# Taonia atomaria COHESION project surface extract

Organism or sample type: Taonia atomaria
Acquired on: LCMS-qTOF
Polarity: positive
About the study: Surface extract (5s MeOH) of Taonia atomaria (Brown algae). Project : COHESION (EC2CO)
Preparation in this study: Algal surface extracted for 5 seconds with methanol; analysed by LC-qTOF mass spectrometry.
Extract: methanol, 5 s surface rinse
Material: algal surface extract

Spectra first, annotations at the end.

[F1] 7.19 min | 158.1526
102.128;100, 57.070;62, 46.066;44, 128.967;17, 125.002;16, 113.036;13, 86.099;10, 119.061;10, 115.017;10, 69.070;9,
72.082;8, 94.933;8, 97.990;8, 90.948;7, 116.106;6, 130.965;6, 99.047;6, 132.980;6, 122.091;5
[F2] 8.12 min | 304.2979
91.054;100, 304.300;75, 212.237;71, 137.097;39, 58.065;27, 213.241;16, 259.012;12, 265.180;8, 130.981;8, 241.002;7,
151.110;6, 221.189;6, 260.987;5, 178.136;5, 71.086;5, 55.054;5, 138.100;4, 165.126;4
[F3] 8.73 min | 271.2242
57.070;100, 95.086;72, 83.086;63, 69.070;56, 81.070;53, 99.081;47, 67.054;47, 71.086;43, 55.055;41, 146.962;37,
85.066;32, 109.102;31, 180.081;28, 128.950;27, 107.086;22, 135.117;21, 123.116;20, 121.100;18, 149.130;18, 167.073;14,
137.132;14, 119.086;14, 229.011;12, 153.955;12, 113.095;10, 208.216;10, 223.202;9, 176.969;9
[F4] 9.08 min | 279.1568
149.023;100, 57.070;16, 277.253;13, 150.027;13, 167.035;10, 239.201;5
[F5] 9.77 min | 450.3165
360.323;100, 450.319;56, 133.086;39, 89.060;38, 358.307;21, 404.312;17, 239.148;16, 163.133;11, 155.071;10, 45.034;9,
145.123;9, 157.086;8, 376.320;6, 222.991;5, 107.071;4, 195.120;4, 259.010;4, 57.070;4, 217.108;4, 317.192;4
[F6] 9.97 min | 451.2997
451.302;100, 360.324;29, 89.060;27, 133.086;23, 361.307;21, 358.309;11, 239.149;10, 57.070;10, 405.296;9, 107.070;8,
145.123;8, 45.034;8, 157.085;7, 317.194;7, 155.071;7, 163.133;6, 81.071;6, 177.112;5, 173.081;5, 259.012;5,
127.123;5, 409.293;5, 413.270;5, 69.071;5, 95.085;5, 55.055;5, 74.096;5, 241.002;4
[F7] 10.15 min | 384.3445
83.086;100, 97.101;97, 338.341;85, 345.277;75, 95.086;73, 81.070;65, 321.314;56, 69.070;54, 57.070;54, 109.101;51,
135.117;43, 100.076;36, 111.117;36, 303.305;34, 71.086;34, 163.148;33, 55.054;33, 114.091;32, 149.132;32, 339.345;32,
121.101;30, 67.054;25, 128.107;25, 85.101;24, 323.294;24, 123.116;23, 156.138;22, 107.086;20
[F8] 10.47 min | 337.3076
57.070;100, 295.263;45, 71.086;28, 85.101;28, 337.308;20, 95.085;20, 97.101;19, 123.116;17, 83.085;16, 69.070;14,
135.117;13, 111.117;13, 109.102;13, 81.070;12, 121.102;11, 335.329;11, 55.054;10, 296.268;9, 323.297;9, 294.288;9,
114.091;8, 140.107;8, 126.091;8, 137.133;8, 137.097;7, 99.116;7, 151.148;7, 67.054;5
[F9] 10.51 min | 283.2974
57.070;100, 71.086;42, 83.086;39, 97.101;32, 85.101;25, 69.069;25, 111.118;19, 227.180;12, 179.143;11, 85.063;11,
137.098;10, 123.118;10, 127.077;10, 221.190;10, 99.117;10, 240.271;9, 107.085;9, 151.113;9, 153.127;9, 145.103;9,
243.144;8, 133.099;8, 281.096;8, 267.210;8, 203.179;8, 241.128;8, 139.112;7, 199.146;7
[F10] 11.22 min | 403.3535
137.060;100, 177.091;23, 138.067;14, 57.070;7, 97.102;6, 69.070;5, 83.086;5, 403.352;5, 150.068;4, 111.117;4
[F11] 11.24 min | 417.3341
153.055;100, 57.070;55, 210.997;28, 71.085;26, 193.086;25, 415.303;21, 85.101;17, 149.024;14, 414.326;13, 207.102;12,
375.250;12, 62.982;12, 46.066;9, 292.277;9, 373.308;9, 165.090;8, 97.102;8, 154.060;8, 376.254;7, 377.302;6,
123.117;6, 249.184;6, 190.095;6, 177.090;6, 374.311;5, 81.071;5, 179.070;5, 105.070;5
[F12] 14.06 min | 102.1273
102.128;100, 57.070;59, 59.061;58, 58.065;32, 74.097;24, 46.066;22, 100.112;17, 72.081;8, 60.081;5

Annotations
F1 (158.1526): C9H20NO+; most likely C9H19NO as [M+H]+. No structure assigned. Confidence 0.93.
Peaks: 116.106 = C6H14NO+ (C3H6 lost); 102.128 = C6H16N+ (C3H4O lost); 69.070 = C5H9+ (C4H11NO lost); 57.070 = C4H9+; 46.066 = C2H8N+
F2 (304.2979): Composition C21H38N+; not identified further.
Peaks: 304.300 = C21H38N+ precursor; 212.237 = C14H30N+ (C7H8 lost); 91.054 = C7H7+; 71.086 = C5H11+; 58.065 = C3H8N+; 55.054 = C4H7+
F3 (271.2242): C16H31O3+; most likely C16H30O3 as [M+H]+. No structure assigned.
Peaks: 137.132 = C10H17+; 135.117 = C10H15+; 123.116 = C9H15+; 121.100 = C9H13+; 119.086 = C9H11+; 109.102 = C8H13+; 107.086 = C8H11+; 99.081 = C6H11O+; 95.086 = C7H11+; 85.066 = C5H9O+; 83.086 = C6H11+; 81.070 = C6H9+; 71.086 = C5H11+; 69.070 = C5H9+; 67.054 = C5H7+; 57.070 = C4H9+; 55.055 = C4H7+
F4 (279.1568): Composition C16H23O4+; not identified further. Confidence 1.00.
Ranked candidates for C16H22O4 [M+H]+: 0.21 Octyl hydrogen phthalate, CCCCCCCCOC(=O)c1ccccc1C(=O)O; 0.12 Diisobutyl phthalate, CC(C)COC(=O)c1ccccc1C(=O)OCC(C)C; 0.09 Dibutyl phthalate, CCCCOC(=O)c1ccccc1C(=O)OCCCC; 0.05 MEHP, CCCCC(CC)COC(=O)c1ccccc1C(=O)O; 0.53 something else
Peaks: 167.035 = C8H7O4+; 149.023 = C8H5O3+; 57.070 = C4H9+
F5 (450.3165): Composition C24H45NNaO5+; not identified further. Another ion of the same compound would help confirm this.
Peaks: 450.319 = C24H45NNaO5+ precursor; 404.312 = C23H43NNaO3+ (CH2O2 lost); 376.320 = C22H43NNaO2+ (C2H2O3 lost); 360.323 = C22H43NNaO+ (C2H2O4 lost); 358.307 = C22H41NNaO+ (C2H4O4 lost); 217.108 = C10H17O5+; 163.133 = C8H19O3+; 157.086 = C8H13O3+; 155.071 = C8H11O3+; 145.123 = C8H17O2+; 107.071 = C4H11O3+; 57.070 = C4H9+; 45.034 = C2H5O+
F6 (451.2997): C24H44NaO6+; most likely C24H44O6 as [M+Na]+. No structure assigned.
Ranked candidates for C24H44O6 [M+Na]+: 0.08 Sorbitan monooleate, CCCCCCCCC=CCCCCCCCC(=O)OCC(O)C1OCC(O)C1O; 0.04 Stearolac, CCCCCCCCCCCCCCCCCC(=O)OC(C)C(=O)OC(C)C(=O)O; 0.88 something else
Peaks: 451.302 = C24H44NaO6+ precursor; 409.293 = C22H42NaO5+ (C2H2O lost); 405.296 = C23H42NaO4+ (CH2O2 lost); 361.307 = C22H42NaO2+ (C2H2O4 lost); 239.149 = C10H23O6+; 173.081 = C8H13O4+; 163.133 = C8H19O3+; 155.071 = C8H11O3+; 107.070 = C4H11O3+; 95.085 = C7H11+; 69.071 = C5H9+; 57.070 = C4H9+; 55.055 = C4H7+; 45.034 = C2H5O+
F7 (384.3445): C23H46NO3+; most likely C23H45NO3 as [M+H]+. No structure assigned.
Ranked candidates for C23H45NO3 [M+H]+: 0.14 23-amino-23-oxotricosanoic acid, NC(=O)CCCCCCCCCCCCCCCCCCCCCC(=O)O; 0.86 something else
Peaks: 338.341 = C22H44NO+ (CH2O2 lost); 323.294 = C21H39O2+ (C2H7NO lost); 321.314 = C22H41O+ (CH5NO2 lost); 303.305 = C22H39+ (CH7NO3 lost); 163.148 = C12H19+; 156.138 = C9H18NO+; 149.132 = C11H17+; 135.117 = C10H15+; 128.107 = C7H14NO+; 123.116 = C9H15+; 121.101 = C9H13+; 114.091 = C6H12NO+; 111.117 = C8H15+; 109.101 = C8H13+; 107.086 = C8H11+; 100.076 = C5H10NO+; 97.101 = C7H13+; 95.086 = C7H11+; 85.101 = C6H13+; 83.086 = C6H11+; 81.070 = C6H9+; 71.086 = C5H11+; 69.070 = C5H9+; 67.054 = C5H7+; 57.070 = C4H9+; 55.054 = C4H7+
F8 (337.3076): Composition C22H41O2+; not identified further.
Peaks: 337.308 = C22H41O2+ precursor; 295.263 = C19H35O2+ (C3H6 lost); 151.148 = C11H19+; 137.133 = C10H17+; 135.117 = C10H15+; 123.116 = C9H15+; 121.102 = C9H13+; 111.117 = C8H15+; 109.102 = C8H13+; 99.116 = C7H15+; 97.101 = C7H13+; 95.085 = C7H11+; 85.101 = C6H13+; 83.085 = C6H11+; 81.070 = C6H9+; 71.086 = C5H11+; 69.070 = C5H9+; 67.054 = C5H7+; 57.070 = C4H9+; 55.054 = C4H7+
F9 (283.2974): Composition C19H39O+; not identified further. Confidence 0.98.
Ranked candidates for C19H38O [M+H]+: 0.19 2,6,10,14-tetramethylpentadecanal, CC(C)CCCC(C)CCCC(C)CCCC(C)C=O; 0.07 Disparlure, CCCCCCCCCCC1OC1CCCCC(C)C; 0.74 something else
Peaks: 99.117 = C7H15+; 97.101 = C7H13+; 85.101 = C6H13+; 83.086 = C6H11+; 71.086 = C5H11+; 57.070 = C4H9+
F10 (403.3535): [M+H]+ of delta-Tocopherol (C27H46O2); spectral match. Cc1cc(O)cc2c1OC(C)(CCCC(C)CCCC(C)CCCC(C)C)CC2 Branching and double-bond position are not determined by this spectrum.
Peaks: 177.091 = C11H13O2+; 138.067 = C8H10O2+•; 137.060 = C8H9O2+; 111.117 = C8H15+; 97.102 = C7H13+; 83.086 = C6H11+; 69.070 = C5H9+; 57.070 = C4H9+
F11 (417.3341): Composition C27H45O3+; not identified further. Confidence 0.94.
Peaks: 249.184 = C16H25O2+; 207.102 = C12H15O3+; 193.086 = C11H13O3+; 179.070 = C10H11O3+; 165.090 = C10H13O2+; 153.055 = C8H9O3+; 149.024 = C8H5O3+; 123.117 = C9H15+; 105.070 = C8H9+; 85.101 = C6H13+; 71.085 = C5H11+; 57.070 = C4H9+
F12 (102.1273): C6H16N+; most likely C6H15N as [M+H]+. No structure assigned. Class: Organonitrogen compounds. Confidence 0.91.
Ranked candidates for C6H15N [M+H]+: 0.39 N,N-dimethylbutylamine, CCCCN(C)C; 0.24 Triethylamine, CCN(CC)CC; 0.37 something else
Peaks: 102.128 = C6H16N+ precursor; 74.097 = C4H12N+ (C2H4 lost); 72.081 = C4H10N+ (C2H6 lost); 60.081 = C3H10N+ (C3H6 lost); 58.065 = C3H8N+ (C3H8 lost); 57.070 = C4H9+ (C2H7N lost); 46.066 = C2H8N+ (C4H8 lost)
